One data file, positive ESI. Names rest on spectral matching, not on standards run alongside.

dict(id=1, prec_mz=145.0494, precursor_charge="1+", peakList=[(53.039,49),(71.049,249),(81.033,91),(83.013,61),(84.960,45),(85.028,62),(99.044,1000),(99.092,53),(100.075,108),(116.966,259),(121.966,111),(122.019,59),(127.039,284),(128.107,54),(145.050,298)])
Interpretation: Composition C6H9O4+; not identified further. Estimated probability 1.00. Retention 4.0 min.
Annotated peaks: 53.039: C4H5+ (loss of C2H4O4); 71.049: C4H7O+ (loss of C2H2O3); 81.033: C5H5O+ (loss of CH2O2 + H2O); 83.013: C4H3O2+ (loss of C2H6O2); 85.028: C4H5O2+ (loss of C2H4O2); 99.044: C5H7O2+ (loss of CH2O2); 127.039: C6H7O3+ (loss of H2O); 145.050: C6H9O4+ (precursor)

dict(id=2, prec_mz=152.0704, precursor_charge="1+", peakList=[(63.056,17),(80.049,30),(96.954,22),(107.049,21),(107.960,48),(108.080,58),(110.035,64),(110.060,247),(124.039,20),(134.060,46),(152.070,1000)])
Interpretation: Composition C8H10NO2+; not identified further. Estimated probability 1.00. Retention 4.0 min.
Annotated peaks: 80.049: C5H6N+ (loss of C3H4O2); 107.049: C7H7O+ (loss of CH3NO); 108.080: C7H10N+ (loss of CO2); 110.060: C6H8NO+ (loss of C2H2O); 124.039: C6H6NO2+ (loss of C2H4); 134.060: C8H8NO+ (loss of H2O); 152.070: C8H10NO2+ (precursor)

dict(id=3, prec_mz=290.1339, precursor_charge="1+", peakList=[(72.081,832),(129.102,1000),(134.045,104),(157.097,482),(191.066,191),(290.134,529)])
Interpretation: Ion C11H20N3O6+, likely [M+H]+ of C11H19N3O6; structure open. Estimated probability 1.00. Retention 4.0 min.
Annotated peaks: 72.081: C4H10N+; 129.102: C6H13N2O+ (loss of C5H7NO5); 134.045: C4H8NO4+ (loss of C7H12N2O2); 157.097: C7H13N2O2+ (loss of C4H7NO4); 191.066: C6H11N2O5+ (loss of C5H9NO); 290.134: C11H20N3O6+ (precursor)
Possible structures for C11H19N3O6 [M+H]+ (probability): 0.50 Val-Gly-Asp, CC(C)C(N)C(=O)NCC(=O)NC(CC(=O)O)C(=O)O; 0.50 other

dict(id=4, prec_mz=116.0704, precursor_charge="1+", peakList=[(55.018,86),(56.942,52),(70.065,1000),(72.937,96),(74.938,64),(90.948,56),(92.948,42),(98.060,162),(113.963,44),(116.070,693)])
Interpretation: Composition C5H10NO2+; not identified further. Likely class: Carboxylic acids and derivatives. May be an in-source fragment. Estimated probability 1.00. Retention 4.0 min.
Annotated peaks: 55.018: C3H3O+ (loss of C2H7NO); 70.065: C4H8N+ (loss of CH2O2); 98.060: C5H8NO+ (loss of H2O); 116.070: C5H10NO2+ (precursor)

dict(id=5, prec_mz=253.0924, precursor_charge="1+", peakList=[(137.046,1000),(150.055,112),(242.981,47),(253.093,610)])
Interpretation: Ion C10H13N4O4+, likely [M+H]+ of C10H12N4O4; structure open. Estimated probability 0.89. Retention 4.0 min.
Annotated peaks: 137.046: C5H5N4O+ (loss of C5H8O3); 150.055: C8H8NO2+ (loss of C2H5N3O2); 253.093: C10H13N4O4+ (precursor)
Possible structures for C10H12N4O4 [M+H]+ (probability): 0.10 O=c1[nH]cnc2c1ncn2C1COC(CO)C1O; 0.04 Deoxyinosine, O=c1[nH]cnc2c1ncn2C1CC(O)C(CO)O1; 0.86 other

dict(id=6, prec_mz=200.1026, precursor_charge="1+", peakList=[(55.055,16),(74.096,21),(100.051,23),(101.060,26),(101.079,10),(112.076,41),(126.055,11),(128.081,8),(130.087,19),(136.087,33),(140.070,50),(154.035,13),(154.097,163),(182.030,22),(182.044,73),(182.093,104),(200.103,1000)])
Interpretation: Composition C8H14N3O3+; not identified further. Estimated probability 0.99. Retention 4.0 min.
Annotated peaks: 55.055: C4H7+ (loss of C4H7N3O3); 74.096: C4H12N+ (loss of C4H2N2O3); 100.051: C3H6N3O+ (loss of C5H8O2); 101.060: C5H9O2+ (loss of C3H5N3O); 112.076: C6H10NO+ (loss of C2H4N2O2); 126.055: C6H8NO2+ (loss of C2H6N2O); 128.081: C5H10N3O+ (loss of C3H4O2); 130.087: C6H12NO2+ (loss of C2H2N2O); 136.087: C7H10N3+ (loss of CH2O2 + H2O); 140.070: C7H10NO2+ (loss of CH4N2O); 154.097: C7H12N3O+ (loss of CH2O2); 182.093: C8H12N3O2+ (loss of H2O); 200.103: C8H14N3O3+ (precursor)

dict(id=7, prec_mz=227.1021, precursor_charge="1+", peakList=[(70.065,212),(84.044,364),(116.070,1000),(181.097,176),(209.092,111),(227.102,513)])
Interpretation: Neutral formula C10H14N2O4 ([M+H]+); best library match PyroGlu-Pro, SMILES O=C1CCC(C(=O)N2CCCC2C(=O)O)N1. Compound class: Organic acids and derivatives > Carboxylic acids and derivatives. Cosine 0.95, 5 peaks. Retention 4.1 min.
Annotated peaks: 70.065: C4H8N+ pyrrolinium (proline/pyrrolidine immonium); 84.044: C4H6NO+ (*C1CCC(=O)N1); 116.070: C5H10NO2+ (loss of C5H5NO2); 181.097: C9H13N2O2+ (loss of CH2O2); 209.092: C10H13N2O3+ (loss of H2O); 227.102: C10H15N2O4+ (precursor)

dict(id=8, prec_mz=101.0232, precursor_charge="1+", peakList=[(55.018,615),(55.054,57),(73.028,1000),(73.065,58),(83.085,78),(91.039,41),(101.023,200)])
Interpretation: Composition C4H5O3+; not identified further. Estimated probability 1.00. Retention 4.1 min.
Annotated peaks: 55.018: C3H3O+ (loss of CH2O2); 73.028: C3H5O2+ (loss of CO); 101.023: C4H5O3+ (precursor)

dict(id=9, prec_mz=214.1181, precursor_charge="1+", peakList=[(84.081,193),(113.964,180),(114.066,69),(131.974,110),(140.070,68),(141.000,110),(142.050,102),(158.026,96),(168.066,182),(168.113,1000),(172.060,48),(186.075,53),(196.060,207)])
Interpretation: Ion C9H16N3O3+, likely [M+H]+ of C9H15N3O3; structure open. Likely class: Carboxylic acids and derivatives. Estimated probability 0.92. Retention 4.1 min.
Annotated peaks: 84.081: C5H10N+ (loss of C4H6N2O3); 114.066: C4H8N3O+ (loss of C5H8O2); 140.070: C7H10NO2+ (loss of C2H6N2O); 142.050: C6H8NO3+ (loss of C3H8N2); 168.066: C8H10NO3+ (loss of CH6N2); 168.113: C8H14N3O+ (loss of CH2O2)

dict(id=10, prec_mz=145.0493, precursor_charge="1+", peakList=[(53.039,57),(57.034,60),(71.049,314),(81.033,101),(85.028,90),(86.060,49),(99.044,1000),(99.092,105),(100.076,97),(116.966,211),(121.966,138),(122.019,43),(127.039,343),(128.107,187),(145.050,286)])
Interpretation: Composition C6H9O4+; not identified further. Estimated probability 1.00. Retention 4.1 min.
Annotated peaks: 53.039: C4H5+ (loss of C2H4O4); 57.034: C3H5O+ (loss of C3H4O3); 71.049: C4H7O+ (loss of C2H2O3); 81.033: C5H5O+ (loss of CH2O2 + H2O); 85.028: C4H5O2+ (loss of C2H4O2); 99.044: C5H7O2+ (loss of CH2O2); 127.039: C6H7O3+ (loss of H2O); 145.050: C6H9O4+ (precursor)

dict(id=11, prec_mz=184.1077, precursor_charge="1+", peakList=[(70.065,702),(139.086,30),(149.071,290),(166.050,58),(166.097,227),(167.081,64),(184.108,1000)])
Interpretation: Composition C8H14N3O2+; not identified further. Estimated probability 1.00. Retention 4.1 min.
Annotated peaks: 70.065: C4H8N+ (loss of C4H6N2O2); 139.086: C7H11N2O+ (loss of CH3NO); 149.071: C8H9N2O+ (loss of H2O + NH3); 166.097: C8H12N3O+ (loss of H2O); 167.081: C8H11N2O2+ (loss of NH3); 184.108: C8H14N3O2+ (precursor)

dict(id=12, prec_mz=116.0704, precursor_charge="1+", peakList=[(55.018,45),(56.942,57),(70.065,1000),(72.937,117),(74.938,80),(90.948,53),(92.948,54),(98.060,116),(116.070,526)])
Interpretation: Composition C5H10NO2+; not identified further. Likely class: Carboxylic acids and derivatives. May be an in-source fragment. Estimated probability 1.00. Retention 4.1 min.
Annotated peaks: 55.018: C3H3O+ (loss of C2H7NO); 70.065: C4H8N+ (loss of CH2O2); 98.060: C5H8NO+ (loss of H2O); 116.070: C5H10NO2+ (precursor)

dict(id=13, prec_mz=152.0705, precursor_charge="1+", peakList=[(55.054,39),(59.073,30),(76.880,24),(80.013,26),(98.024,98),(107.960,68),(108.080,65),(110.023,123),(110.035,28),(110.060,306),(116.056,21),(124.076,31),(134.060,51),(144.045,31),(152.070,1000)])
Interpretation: Composition C8H10NO2+; not identified further. Estimated probability 1.00. Retention 4.1 min.
Annotated peaks: 55.054: C4H7+ (loss of C4H3NO2); 80.013: C4H2NO+ (loss of C4H8O); 98.024: C4H4NO2+ (loss of C4H6); 108.080: C7H10N+ (loss of CO2); 110.023: C5H4NO2+ (loss of C3H6); 110.060: C6H8NO+ (loss of C2H2O); 124.076: C7H10NO+ (loss of CO); 134.060: C8H8NO+ (loss of H2O); 152.070: C8H10NO2+ (precursor)

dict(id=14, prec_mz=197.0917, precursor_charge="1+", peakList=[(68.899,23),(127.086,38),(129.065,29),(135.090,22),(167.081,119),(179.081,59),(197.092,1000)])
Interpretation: Ion C9H13N2O3+, likely [M+H]+ of C9H12N2O3; structure open. Estimated probability 0.85. Retention 4.1 min.
Annotated peaks: 127.086: C6H11N2O+ (loss of C3H2O2); 129.065: C5H9N2O2+ (loss of C4H4O); 167.081: C8H11N2O2+ (loss of CH2O); 179.081: C9H11N2O2+ (loss of H2O); 197.092: C9H13N2O3+ (precursor)

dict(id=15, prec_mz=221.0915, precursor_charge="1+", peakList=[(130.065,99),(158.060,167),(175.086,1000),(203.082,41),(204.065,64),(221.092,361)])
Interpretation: Ion C11H13N2O3+, likely [M+H]+ of C11H12N2O3; structure open. Likely class: Indoles and derivatives. Estimated probability 0.97. Retention 4.1 min.
Annotated peaks: 130.065: C9H8N+ (loss of C2H5NO3); 158.060: C10H8NO+ (loss of CH5NO2); 175.086: C10H11N2O+ (loss of CH2O2); 203.082: C11H11N2O2+ (loss of H2O); 204.065: C11H10NO3+ (loss of NH3); 221.092: C11H13N2O3+ (precursor)
Possible structures for C11H12N2O3 [M+H]+ (probability): 0.38 Oxindolylalanine, NC(CC1C(=O)Nc2ccccc21)C(=O)O; 0.04 O=C(O)C1CC2c3ccccc3NOC2N1; 0.04 2-(3-amino-2-oxo-3,4-dihydro-1H-quinolin-4-yl)acetic acid, NC1C(=O)Nc2ccccc2C1CC(=O)O; 0.03 O=C(O)C1CC2(O)c3ccccc3NC2N1; 0.51 other

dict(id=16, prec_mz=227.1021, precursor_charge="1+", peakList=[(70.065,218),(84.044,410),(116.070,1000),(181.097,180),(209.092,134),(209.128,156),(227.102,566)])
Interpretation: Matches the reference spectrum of PyroGlu-Pro. Formula C10H14N2O4, ion [M+H]+, structure O=C1CCC(C(=O)N2CCCC2C(=O)O)N1. Belongs to Organic acids and derivatives > Carboxylic acids and derivatives. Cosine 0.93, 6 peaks. Retention 4.2 min.
Annotated peaks: 70.065: C4H8N+ pyrrolinium (proline/pyrrolidine immonium); 84.044: C4H6NO+ (*C1CCC(=O)N1); 116.070: C5H10NO2+ (loss of C5H5NO2); 181.097: C9H13N2O2+ (loss of CH2O2); 209.092: C10H13N2O3+ (loss of H2O); 227.102: C10H15N2O4+ (precursor)

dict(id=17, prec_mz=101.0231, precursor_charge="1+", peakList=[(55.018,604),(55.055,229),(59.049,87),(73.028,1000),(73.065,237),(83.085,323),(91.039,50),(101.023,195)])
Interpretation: Composition C4H5O3+; not identified further. Estimated probability 1.00. Retention 4.2 min.
Annotated peaks: 55.018: C3H3O+ (loss of CH2O2); 73.028: C3H5O2+ (loss of CO); 101.023: C4H5O3+ (precursor)
Possible structures for C4H6O4 [M+H-H2O]+ (probability): 0.39 Succinic acid, O=C(O)CCC(=O)O; 0.09 Methylmalonic acid, CC(C(=O)O)C(=O)O; 0.52 other

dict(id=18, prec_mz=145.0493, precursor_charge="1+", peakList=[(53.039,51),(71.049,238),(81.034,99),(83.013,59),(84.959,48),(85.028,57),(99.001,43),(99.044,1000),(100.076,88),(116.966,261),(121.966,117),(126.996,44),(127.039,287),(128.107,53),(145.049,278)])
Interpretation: Composition C6H9O4+; not identified further. Estimated probability 1.00. Retention 4.2 min.
Annotated peaks: 53.039: C4H5+ (loss of C2H4O4); 71.049: C4H7O+ (loss of C2H2O3); 81.034: C5H5O+ (loss of CH2O2 + H2O); 83.013: C4H3O2+ (loss of C2H6O2); 85.028: C4H5O2+ (loss of C2H4O2); 99.044: C5H7O2+ (loss of CH2O2); 127.039: C6H7O3+ (loss of H2O); 145.049: C6H9O4+ (precursor)

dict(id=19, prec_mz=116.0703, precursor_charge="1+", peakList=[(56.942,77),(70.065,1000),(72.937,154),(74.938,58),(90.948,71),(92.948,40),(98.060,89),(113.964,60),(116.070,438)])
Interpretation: Composition C5H10NO2+; not identified further. Likely class: Carboxylic acids and derivatives. May be an in-source fragment. Estimated probability 1.00. Retention 4.2 min.
Annotated peaks: 70.065: C4H8N+ (loss of CH2O2); 98.060: C5H8NO+ (loss of H2O); 116.070: C5H10NO2+ (precursor)

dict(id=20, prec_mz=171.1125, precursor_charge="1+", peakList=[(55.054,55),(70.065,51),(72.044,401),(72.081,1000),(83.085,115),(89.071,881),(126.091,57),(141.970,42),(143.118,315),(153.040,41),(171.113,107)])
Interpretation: Composition C8H15N2O2+; not identified further. Likely class: Carboxylic acids and derivatives. Estimated probability 1.00. Retention 4.2 min.
Annotated peaks: 55.054: C4H7+ (loss of C4H8N2O2); 70.065: C4H8N+ (loss of C4H7NO2); 72.044: C3H6NO+ (loss of C5H9NO); 72.081: C4H10N+ (loss of C4H5NO2); 83.085: C6H11+ (loss of C2H4N2O2); 89.071: C3H9N2O+ (loss of C5H6O); 126.091: C7H12NO+ (loss of CH3NO); 143.118: C7H15N2O+ (loss of CO); 171.113: C8H15N2O2+ (precursor)

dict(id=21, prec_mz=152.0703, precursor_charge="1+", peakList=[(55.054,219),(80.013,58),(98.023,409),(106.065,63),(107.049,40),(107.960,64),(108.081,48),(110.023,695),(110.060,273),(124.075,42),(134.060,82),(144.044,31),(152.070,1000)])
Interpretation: Composition C8H10NO2+; not identified further. Estimated probability 1.00. Retention 4.2 min.
Annotated peaks: 55.054: C4H7+ (loss of C4H3NO2); 80.013: C4H2NO+ (loss of C4H8O); 98.023: C4H4NO2+ (loss of C4H6); 106.065: C7H8N+ (loss of CH2O2); 107.049: C7H7O+ (loss of CH3NO); 108.081: C7H10N+ (loss of CO2); 110.023: C5H4NO2+ (loss of C3H6); 110.060: C6H8NO+ (loss of C2H2O); 124.075: C7H10NO+ (loss of CO); 134.060: C8H8NO+ (loss of H2O); 152.070: C8H10NO2+ (precursor)

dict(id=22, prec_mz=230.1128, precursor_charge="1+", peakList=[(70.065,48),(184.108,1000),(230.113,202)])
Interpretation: Ion C9H16N3O4+, likely [M+H]+ of C9H15N3O4; structure open. Likely class: Carboxylic acids and derivatives. Estimated probability 0.90. Retention 4.3 min.
Annotated peaks: 70.065: C4H8N+ (loss of C5H8N2O4); 184.108: C8H14N3O2+ (loss of CH2O2); 230.113: C9H16N3O4+ (precursor)

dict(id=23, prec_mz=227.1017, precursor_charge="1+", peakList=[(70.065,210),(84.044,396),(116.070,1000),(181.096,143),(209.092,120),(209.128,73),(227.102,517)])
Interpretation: [M+H]+, C10H14N2O4, O=C1CCC(C(=O)N2CCCC2C(=O)O)N1, PyroGlu-Pro [level 2]. Class: Carboxylic acids and derivatives. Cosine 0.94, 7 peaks. Retention 4.3 min.
Annotated peaks: 70.065: C4H8N+ pyrrolinium (proline/pyrrolidine immonium); 84.044: C4H6NO+ (*C1CCC(=O)N1); 116.070: C5H10NO2+ (loss of C5H5NO2); 181.096: C9H13N2O2+ (loss of CH2O2); 209.092: C10H13N2O3+ (loss of H2O); 227.102: C10H15N2O4+ (precursor)

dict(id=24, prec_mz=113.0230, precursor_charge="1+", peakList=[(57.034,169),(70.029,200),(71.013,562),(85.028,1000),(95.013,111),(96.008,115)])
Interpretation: Composition C5H5O3+; not identified further. Estimated probability 1.00. Retention 4.3 min.
Annotated peaks: 57.034: C3H5O+ (loss of C2O2); 71.013: C3H3O2+ (loss of C2H2O); 85.028: C4H5O2+ (loss of CO); 95.013: C5H3O2+ (loss of H2O)

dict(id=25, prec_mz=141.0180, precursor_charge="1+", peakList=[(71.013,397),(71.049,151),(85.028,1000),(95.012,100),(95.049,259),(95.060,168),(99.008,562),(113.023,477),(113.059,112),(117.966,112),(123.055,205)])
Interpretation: Composition C6H5O4+; not identified further. Estimated probability 1.00. Retention 4.3 min.
Annotated peaks: 71.013: C3H3O2+ (loss of C3H2O2); 85.028: C4H5O2+ (loss of C2O2); 95.012: C5H3O2+ (loss of CH2O2); 99.008: C4H3O3+ (loss of C2H2O); 113.023: C5H5O3+ (loss of CO)
Possible structures (probability): 0.12 Tricarballylic acid, O=C(O)CC(CC(=O)O)C(=O)O as [M+H-2H2O]+; 0.06 2-(4-hydroxy-5-oxo-2H-furan-2-yl)acetic acid, O=C(O)CC1C=C(O)C(=O)O1 as [M+H-H2O]+; 0.05 2-(2,5-dioxooxolan-3-yl)acetic acid, O=C(O)CC1CC(=O)OC1=O as [M+H-H2O]+; 0.03 2-[(2S)-3-hydroxy-5-oxo-2H-furan-2-yl]acetic acid, O=C(O)CC1OC(=O)C=C1O as [M+H-H2O]+; 0.74 other

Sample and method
Organism: Homo sapiens
Sample metadata: extract: wet; treatment: omnivore diet; method: LC-MS/MS positive, data-dependent MS2 setting IE2; material: stool
Data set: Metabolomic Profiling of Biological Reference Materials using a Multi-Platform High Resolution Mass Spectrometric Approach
